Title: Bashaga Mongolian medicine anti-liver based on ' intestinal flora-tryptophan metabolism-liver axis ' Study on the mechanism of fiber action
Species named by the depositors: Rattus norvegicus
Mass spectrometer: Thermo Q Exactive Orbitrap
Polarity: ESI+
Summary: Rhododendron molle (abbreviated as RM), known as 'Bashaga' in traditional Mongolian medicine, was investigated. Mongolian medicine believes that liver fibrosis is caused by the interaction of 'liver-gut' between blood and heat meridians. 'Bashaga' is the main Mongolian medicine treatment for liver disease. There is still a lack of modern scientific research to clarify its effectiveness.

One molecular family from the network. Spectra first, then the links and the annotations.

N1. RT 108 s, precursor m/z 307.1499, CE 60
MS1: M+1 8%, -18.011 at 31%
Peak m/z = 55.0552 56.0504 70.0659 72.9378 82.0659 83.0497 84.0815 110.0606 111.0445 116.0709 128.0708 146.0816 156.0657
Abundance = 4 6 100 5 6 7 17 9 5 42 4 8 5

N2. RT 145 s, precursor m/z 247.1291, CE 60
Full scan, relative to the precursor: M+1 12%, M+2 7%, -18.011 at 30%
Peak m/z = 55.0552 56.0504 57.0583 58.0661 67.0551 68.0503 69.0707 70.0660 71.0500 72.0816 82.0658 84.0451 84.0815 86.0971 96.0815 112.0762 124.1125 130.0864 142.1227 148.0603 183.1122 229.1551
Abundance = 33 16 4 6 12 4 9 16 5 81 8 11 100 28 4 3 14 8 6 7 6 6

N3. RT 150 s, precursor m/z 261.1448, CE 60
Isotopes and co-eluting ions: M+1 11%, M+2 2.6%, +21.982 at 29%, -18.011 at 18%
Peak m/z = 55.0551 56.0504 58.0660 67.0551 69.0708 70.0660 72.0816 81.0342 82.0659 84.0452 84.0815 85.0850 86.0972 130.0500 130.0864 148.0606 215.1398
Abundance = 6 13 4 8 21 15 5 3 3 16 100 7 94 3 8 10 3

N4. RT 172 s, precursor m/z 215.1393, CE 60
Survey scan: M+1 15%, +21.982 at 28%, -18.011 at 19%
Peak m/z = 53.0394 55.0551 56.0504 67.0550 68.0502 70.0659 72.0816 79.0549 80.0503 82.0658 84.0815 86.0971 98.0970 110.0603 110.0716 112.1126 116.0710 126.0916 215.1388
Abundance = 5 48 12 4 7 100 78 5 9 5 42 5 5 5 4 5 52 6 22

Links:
N2 vs N4: delta m/z 31.9898, +O2
N1 vs N4: delta m/z 92.0106, +C2H4O4
N3 vs N2: delta m/z 14.0157, +CH2

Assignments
N4: Tentative: Valylproline (C10H18N2O3, [M+H]+), CC(C)C(N)C(=O)N1CCCC1C(=O)O, or a close isomer. Alternative with the same formula: H-Pro-Val-OH (CC(C)C(NC(=O)C1CCCN1)C(=O)O). (Carboxylic acids and derivatives)
N2: Likely formula C10H18N2O5 ([M+H]+, ion C10H19N2O5+). Class: Carboxylic acids and derivatives.
N1: Likely formula C12H22N2O7 ([M+H]+, ion C12H23N2O7+). Class: Carboxylic acids and derivatives.
N3: Tentative: Leu-Glu (C11H20N2O5, [M+H]+), C(=O)(O)C(CCC(=O)O)NC(=O)C(N)CC(C)C, or a close isomer. (Carboxylic acids and derivatives)
